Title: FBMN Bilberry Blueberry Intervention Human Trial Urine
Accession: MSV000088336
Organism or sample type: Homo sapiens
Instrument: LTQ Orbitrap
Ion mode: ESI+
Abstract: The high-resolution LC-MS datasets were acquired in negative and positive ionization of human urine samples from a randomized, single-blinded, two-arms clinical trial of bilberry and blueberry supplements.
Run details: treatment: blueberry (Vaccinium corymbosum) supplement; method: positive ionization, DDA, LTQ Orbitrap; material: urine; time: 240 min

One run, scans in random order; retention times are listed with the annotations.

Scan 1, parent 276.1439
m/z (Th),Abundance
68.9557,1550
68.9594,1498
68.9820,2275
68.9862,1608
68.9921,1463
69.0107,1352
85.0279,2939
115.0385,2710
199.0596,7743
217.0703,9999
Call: Composition C12H22NO6+; not identified further. Estimated probability 0.99. Elutes at 84 s.
Peak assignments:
85.0279 C4H5O2+ (loss of C8H17NO4)
115.0385 C5H7O3+ (loss of C7H15NO3)
199.0596 C9H11O5+ (loss of C3H11NO)
217.0703 C9H13O6+ (loss of C3H9N)

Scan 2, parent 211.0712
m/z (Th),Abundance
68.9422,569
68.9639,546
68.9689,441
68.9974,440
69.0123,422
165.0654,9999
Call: Ion C9H11N2O4+, likely [M+H]+ of C9H10N2O4; structure open. Class: Carboxylic acids and derivatives. Estimated probability 0.94. Elutes at 116 s.
Peak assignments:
68.9974 C3HO2+ (loss of C6H10N2O2)
165.0654 C8H9N2O2+ (loss of CH2O2)

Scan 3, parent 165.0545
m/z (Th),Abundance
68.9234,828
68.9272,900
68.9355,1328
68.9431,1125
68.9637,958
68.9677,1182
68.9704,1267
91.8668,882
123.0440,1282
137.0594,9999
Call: Composition C9H9O3+; not identified further. Estimated probability 1.00. Elutes at 175 s.
Peak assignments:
123.0440 C7H7O2+ (loss of C2H2O)
137.0594 C8H9O2+ (loss of CO)

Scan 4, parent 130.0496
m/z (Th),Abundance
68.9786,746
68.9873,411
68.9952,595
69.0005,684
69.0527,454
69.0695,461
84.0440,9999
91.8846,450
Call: Composition C5H8NO3+; not identified further. Estimated probability 1.00. Elutes at 66 s.
Peak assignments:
84.0440 C4H6NO+ (loss of CH2O2)

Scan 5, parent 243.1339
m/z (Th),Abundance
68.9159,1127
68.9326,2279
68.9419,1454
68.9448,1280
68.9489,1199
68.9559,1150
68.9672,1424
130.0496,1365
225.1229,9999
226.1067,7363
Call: Composition C11H19N2O4+; not identified further. Estimated probability 0.98. Elutes at 283 s.
Peak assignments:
130.0496 C5H8NO3+ (loss of C6H11NO)
225.1229 C11H17N2O3+ (loss of H2O)
226.1067 C11H16NO4+ (loss of NH3)

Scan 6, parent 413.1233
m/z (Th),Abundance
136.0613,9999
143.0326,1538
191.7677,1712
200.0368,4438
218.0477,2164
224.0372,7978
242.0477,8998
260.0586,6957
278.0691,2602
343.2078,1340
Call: Ion C15H21N6O6S+, likely [M+H]+ of C15H20N6O6S; structure open. Class: 5'-deoxyribonucleosides. Estimated probability 0.95. Elutes at 107 s.
Peak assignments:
136.0613 C5H6N5+
200.0368 C8H10NO3S+
218.0477 C8H12NO4S+ (loss of C7H9N5O2)
224.0372 C10H10NO3S+ (loss of C5H11N5O3)
242.0477 C10H12NO4S+ (loss of C5H9N5O2)
Possible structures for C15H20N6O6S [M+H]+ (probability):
19% CC(=O)NC(CSCC1OC(n2cnc3c(N)ncnc32)C(O)C1O)C(=O)O (in silico)
81% not listed

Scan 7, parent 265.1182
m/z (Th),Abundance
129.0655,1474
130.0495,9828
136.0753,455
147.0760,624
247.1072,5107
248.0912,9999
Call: Formula C13H16N2O4, ion [M+H]+. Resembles Phenylacetylglutamine (O=C(Cc1ccccc1)NC(CCC(N)=O)C(=O)O) but not peak for peak; possibly an isomer. Compound class: Organic acids and derivatives > Carboxylic acids and derivatives. Elutes at 292 s.
Peak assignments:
129.0655 C5H9N2O2+ (loss of C8H8O2)
130.0495 C5H8NO3+ (loss of C8H9NO)
136.0753 C8H10NO+ (loss of C5H7NO3)
147.0760 C5H11N2O3+ (loss of C8H6O)
247.1072 C13H15N2O3+ (loss of H2O)
248.0912 C13H14NO4+ (loss of NH3)

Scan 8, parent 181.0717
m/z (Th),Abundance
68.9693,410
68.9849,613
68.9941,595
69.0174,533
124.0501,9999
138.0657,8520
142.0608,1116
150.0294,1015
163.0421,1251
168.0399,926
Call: Ion C7H9N4O2+, likely [M+H]+ of C7H8N4O2; structure open. Estimated probability 0.95. Elutes at 62 s.
Peak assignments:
124.0501 C5H6N3O+ (loss of C2H3NO)
138.0657 C6H8N3O+ (loss of HNCO)
142.0608 C5H8N3O2+ (loss of C2HN)
150.0294 C6H4N3O2+ (loss of CH5N)
Possible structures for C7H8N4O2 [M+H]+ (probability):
8% 1-methyl-8-methylidene-7,9-dihydro-3H-purine-2,6-dione, C=C1Nc2[nH]c(=O)n(C)c(=O)c2N1
7% Paraxanthine, Cn1c(O)nc2ncn(C)c2c1=O
5% 1,9-dimethyl-3H-purine-2,6-dione, Cn1c(=O)[nH]c2c(ncn2C)c1=O
5% 1-methyl-4a,8a-dihydropteridine-2,4-dione, CN1C(=O)NC(=O)C2N=CC=NC21
75% not listed
